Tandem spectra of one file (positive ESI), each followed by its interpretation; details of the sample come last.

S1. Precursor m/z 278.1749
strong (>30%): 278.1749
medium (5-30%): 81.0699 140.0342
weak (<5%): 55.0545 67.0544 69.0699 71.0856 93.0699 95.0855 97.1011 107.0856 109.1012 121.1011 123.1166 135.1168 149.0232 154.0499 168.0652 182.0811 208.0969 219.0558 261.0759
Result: Fragments: 154.0499 C7H8NO3+, 140.0342 C6H6NO3+, 81.0699 C6H9+. Likely formula C16H23NO3 ([M+H]+, ion C16H24NO3+). Eluted at 9.3 min.
Ranked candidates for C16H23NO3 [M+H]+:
  0.18 Cordypyridone B, C=CC1(C)CC(C)CC(C)C1c1c(O)ccn(O)c1=O
  0.08 CC1CC(C)C2c3c(ccn(O)c3=O)OC(C)C2(C)C1
  0.04 Asperpyridone A, COn1ccc2c(c1=O)C1C(C)CC(C)CC1C(C)O2
  0.04 Hypocrellutin A, CC1CC(C)C2c3c(ccn(O)c3=O)OC(C)(C1)C2C
  0.03 Methyl pyridoxatin, C=CC1CC(C)CC(C)C1c1c(O)ccn(OC)c1=O
  0.63 not listed

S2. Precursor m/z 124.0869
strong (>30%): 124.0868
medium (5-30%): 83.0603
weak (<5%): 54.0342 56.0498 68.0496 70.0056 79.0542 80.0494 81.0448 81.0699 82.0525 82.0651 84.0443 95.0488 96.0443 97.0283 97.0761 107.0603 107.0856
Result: Ion formula C6H10N3+; adduct and structure open. Eluted at 9.5 min.

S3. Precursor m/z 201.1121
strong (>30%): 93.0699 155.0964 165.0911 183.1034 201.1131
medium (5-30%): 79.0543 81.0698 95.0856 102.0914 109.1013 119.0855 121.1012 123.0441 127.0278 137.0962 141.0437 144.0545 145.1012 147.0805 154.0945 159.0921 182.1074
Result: Fragment formulas: 165.0911 C10H13O2+, 137.0962 C9H13O+, 93.0699 C7H9+, 79.0543 C6H7+. Likely formula C10H16O4 ([M+H]+, ion C10H17O4+). Eluted at 9.4 min.

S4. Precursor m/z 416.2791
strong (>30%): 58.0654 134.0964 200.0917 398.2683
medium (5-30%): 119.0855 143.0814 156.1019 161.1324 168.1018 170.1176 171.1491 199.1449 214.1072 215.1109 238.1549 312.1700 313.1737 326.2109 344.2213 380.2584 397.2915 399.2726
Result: Likely formula C25H37NO4 ([M+H]+, ion C25H38NO4+). Eluted at 9.2 min.
Ranked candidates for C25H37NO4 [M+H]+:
  0.27 CC1CC(C)C2C(C=CC(C3(C)OC3C)C2C(=O)C2=C(O)C(C(C)C)N(C)C2=O)C1
  0.73 not listed

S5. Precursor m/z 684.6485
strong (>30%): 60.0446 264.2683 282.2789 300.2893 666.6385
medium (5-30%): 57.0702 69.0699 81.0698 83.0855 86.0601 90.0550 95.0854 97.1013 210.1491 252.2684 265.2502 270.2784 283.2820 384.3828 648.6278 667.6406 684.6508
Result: Ion formula C42H86NO5+; adduct and structure open. Likely class: Sphingolipids. Eluted at 9.4 min.

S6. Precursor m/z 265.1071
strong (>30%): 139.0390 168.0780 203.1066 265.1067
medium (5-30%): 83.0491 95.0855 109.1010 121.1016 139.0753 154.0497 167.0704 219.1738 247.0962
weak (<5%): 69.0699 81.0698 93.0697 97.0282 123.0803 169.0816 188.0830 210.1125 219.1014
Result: Ion formula C14H17O5+; adduct and structure open. Eluted at 9.3 min.

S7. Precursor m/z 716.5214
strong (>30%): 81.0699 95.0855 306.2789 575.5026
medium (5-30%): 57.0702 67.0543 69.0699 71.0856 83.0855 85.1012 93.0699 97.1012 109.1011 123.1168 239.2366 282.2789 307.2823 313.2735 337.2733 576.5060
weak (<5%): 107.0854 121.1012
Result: Peaks explained: 575.5026 C37H67O4+, 306.2789 C20H36NO+. Fragments are those of a phosphatidylethanolamine. Mass fits PE 34:2, C39H74NO8P, as [M+H]+. Eluted at 9.4 min.

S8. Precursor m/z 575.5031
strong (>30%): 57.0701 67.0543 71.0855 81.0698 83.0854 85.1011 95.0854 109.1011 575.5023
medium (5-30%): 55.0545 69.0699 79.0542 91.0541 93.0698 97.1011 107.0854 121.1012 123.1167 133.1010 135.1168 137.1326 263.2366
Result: Fragment formulas: 95.0854 C7H11+, 81.0698 C6H9+. Ion formula C37H67O4+; adduct and structure open. Eluted at 9.3 min.

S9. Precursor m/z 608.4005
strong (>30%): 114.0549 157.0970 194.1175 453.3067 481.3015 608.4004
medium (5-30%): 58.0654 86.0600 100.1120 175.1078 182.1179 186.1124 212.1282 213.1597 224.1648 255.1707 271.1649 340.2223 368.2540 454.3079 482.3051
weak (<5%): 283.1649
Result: Likely formula C31H53N5O7 ([M+H]+, ion C31H54N5O7+). Likely class: Peptidomimetics. Eluted at 9.2 min.
Ranked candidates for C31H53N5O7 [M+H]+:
  0.07 CCC(C)C1NC(=O)C2CCCN2C(=O)C(C(C)CC)OC(=O)CCNC(=O)C(C)N(C)C(=O)C(C(C)CC)N(C)C1=O
  0.06 CCC(C)C1N=C(O)C2CCCN2C(=O)C(CC(C)C)OC(=O)CCN=C(O)C(C)N(C)C(=O)C(C(C)CC)N(C)C1=O
  0.87 not listed

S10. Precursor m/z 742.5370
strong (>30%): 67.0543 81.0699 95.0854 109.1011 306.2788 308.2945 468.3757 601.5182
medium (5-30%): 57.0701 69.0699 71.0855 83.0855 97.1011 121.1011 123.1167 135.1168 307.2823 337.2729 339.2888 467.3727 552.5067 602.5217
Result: Fragment formulas: 601.5182 C39H69O4+, 308.2945 C20H38NO+, 306.2788 C20H36NO+, 109.1011 C8H13+, 95.0854 C7H11+, 81.0699 C6H9+. Lipid: PE 36:3 (C41H76NO8P, [M+H]+). Eluted at 9.4 min.

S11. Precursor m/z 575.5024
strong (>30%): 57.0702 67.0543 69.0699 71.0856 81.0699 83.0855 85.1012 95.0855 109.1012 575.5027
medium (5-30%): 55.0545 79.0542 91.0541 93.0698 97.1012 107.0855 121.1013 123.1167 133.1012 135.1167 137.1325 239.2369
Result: Fragment formulas: 95.0855 C7H11+, 81.0699 C6H9+. Ion formula C37H67O4+; adduct and structure open. Likely class: Glycerolipids. Eluted at 9.5 min.

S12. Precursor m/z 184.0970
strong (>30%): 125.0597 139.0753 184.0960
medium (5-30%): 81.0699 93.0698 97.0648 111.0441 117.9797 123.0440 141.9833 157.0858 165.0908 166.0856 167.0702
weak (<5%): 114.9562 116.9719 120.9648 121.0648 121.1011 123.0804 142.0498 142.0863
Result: Main product ions: 167.0702 C9H11O3+, 139.0753 C8H11O2+, 125.0597 C7H9O2+, 123.0440 C7H7O2+. Ion formula C9H14NO3+; adduct and structure open. Eluted at 9.3 min.

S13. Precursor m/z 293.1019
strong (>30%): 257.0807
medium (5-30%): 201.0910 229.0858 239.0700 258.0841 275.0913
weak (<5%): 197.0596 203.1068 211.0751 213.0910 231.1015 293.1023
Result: Peaks explained: 275.0913 C15H15O5+, 257.0807 C15H13O4+, 239.0700 C15H11O3+, 229.0858 C14H13O3+, 213.0910 C14H13O2+, 201.0910 C13H13O2+. [M+H]+, C15H16O6, COc1cc(O)c2c(c1)C1=CC(O)C(O)CC1(C)OC2=O, Altenuene [level 2]. Eluted at 9.3 min.

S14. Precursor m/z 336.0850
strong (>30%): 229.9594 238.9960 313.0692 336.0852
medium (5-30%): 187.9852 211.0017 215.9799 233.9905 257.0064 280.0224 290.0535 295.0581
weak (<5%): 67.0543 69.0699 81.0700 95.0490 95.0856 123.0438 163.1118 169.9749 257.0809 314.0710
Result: Unknown. Eluted at 9.4 min.

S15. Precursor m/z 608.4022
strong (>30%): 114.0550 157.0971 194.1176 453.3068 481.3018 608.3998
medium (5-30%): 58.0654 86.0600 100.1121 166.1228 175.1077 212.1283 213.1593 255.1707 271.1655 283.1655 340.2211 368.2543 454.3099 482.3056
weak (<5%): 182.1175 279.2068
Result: Likely formula C31H53N5O7 ([M+H]+, ion C31H54N5O7+). Eluted at 9.4 min.
Ranked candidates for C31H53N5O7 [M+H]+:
  0.07 CCC(C)C1NC(=O)C2CCCN2C(=O)C(C(C)CC)OC(=O)CCNC(=O)C(C)N(C)C(=O)C(C(C)CC)N(C)C1=O
  0.06 CCC(C)C1N=C(O)C2CCCN2C(=O)C(CC(C)C)OC(=O)CCN=C(O)C(C)N(C)C(=O)C(C(C)CC)N(C)C1=O
  0.87 not listed

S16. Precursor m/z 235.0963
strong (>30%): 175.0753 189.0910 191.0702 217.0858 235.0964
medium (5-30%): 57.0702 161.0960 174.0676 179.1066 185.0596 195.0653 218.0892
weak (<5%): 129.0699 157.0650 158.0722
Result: Peaks explained: 217.0858 C13H13O3+, 191.0702 C11H11O3+, 189.0910 C12H13O2+, 185.0596 C12H9O2+, 175.0753 C11H11O2+, 161.0960 C11H13O+. Likely formula C13H14O4 ([M+H]+, ion C13H15O4+). Eluted at 9.2 min.

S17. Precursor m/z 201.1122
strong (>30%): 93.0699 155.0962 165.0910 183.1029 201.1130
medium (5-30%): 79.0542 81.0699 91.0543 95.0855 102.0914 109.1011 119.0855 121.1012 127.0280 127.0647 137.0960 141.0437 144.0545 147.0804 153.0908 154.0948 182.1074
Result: Likely formula C10H16O4 ([M+H]+, ion C10H17O4+). Eluted at 9.2 min.

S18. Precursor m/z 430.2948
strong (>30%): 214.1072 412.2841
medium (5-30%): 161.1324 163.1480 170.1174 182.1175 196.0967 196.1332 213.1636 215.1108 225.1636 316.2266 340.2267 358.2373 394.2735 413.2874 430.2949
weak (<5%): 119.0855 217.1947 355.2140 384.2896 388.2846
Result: Level 2: C26H39NO4 | [M+H]+ | CCC(C)c1c(O)c(C(=O)C2C3C(C)CC(C)CC3C=CC2C2(C)OC2C)c(O)n1C. Eluted at 9.3 min.

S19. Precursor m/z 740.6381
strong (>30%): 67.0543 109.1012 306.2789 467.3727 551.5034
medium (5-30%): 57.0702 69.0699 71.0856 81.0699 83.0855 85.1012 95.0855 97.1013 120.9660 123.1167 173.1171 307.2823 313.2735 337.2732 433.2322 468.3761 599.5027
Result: Ion formula C44H86NO7+; adduct and structure open. Eluted at 9.2 min.

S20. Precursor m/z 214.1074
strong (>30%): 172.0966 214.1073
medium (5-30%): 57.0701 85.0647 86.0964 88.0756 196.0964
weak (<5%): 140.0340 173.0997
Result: Ion formula C10H16NO4+; adduct and structure open. Possibly formed in the source. Eluted at 9.4 min.

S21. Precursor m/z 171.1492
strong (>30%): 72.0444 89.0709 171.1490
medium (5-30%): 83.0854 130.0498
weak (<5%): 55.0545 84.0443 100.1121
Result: Likely formula C9H18N2O ([M+H]+, ion C9H19N2O+). Eluted at 9.3 min.
Ranked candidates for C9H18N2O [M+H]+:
  0.14 3-Cyclohexyl-1,1-dimethylurea, CN(C)C(=O)NC1CCCCC1
  0.86 not listed

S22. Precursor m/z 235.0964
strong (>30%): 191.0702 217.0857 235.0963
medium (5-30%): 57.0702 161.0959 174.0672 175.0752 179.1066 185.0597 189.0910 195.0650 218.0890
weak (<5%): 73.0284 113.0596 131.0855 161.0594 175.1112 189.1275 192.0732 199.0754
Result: Main product ions: 217.0857 C13H13O3+, 191.0702 C11H11O3+, 189.0910 C12H13O2+. Likely formula C13H14O4 ([M+H]+, ion C13H15O4+). Eluted at 9.4 min.

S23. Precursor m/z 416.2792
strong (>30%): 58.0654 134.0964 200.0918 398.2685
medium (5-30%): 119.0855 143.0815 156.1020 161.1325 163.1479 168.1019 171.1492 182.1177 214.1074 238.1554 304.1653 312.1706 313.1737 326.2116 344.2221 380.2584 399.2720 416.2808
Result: Assigned ions: 398.2685 C25H36NO3+, 200.0918 C9H14NO4+, 58.0654 C3H8N+. Likely formula C25H37NO4 ([M+H]+, ion C25H38NO4+). Eluted at 9.4 min.
Ranked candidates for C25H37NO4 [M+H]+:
  0.27 CC1CC(C)C2C(C=CC(C3(C)OC3C)C2C(=O)C2=C(O)C(C(C)C)N(C)C2=O)C1
  0.73 not listed

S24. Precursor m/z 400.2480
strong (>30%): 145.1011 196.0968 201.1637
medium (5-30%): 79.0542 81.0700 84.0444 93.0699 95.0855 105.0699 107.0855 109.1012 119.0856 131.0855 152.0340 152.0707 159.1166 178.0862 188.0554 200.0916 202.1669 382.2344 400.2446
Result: Fragments: 201.1637 C15H21+, 196.0968 C10H14NO3+, 178.0862 C10H12NO2+, 145.1011 C11H13+, 107.0855 C8H11+, 105.0699 C8H9+. [M+H]+ of C24H33NO4. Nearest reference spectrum Altersetin, CC=CC=CC1C=CC2CC(C)CCC2C1(C)C(O)=C1C(=O)C(C(C)O)N=C1O; the fit is partial, so an isomer is as likely. Alternative with the same formula: CC=CC=CC1C=CC2CC(C)CCC2C1(C)C(=O)c1c(O)[nH]c(C(C)O)c1O. Eluted at 9.3 min.

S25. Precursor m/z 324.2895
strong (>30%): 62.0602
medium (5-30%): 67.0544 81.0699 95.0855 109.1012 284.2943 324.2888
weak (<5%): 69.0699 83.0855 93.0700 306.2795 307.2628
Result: Peaks explained: 95.0855 C7H11+, 81.0699 C6H9+, 67.0544 C5H7+, 62.0602 C2H8NO+. Lipid NAE 18:2 (C20H37NO2, [M+H]+); chains and positions are not fixed. Eluted at 9.3 min.

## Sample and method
MS platform: Q Exactive
Run type: blank
Method: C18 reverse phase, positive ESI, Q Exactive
Dataset: Chemical and Genetic Fungal Diversity
Repository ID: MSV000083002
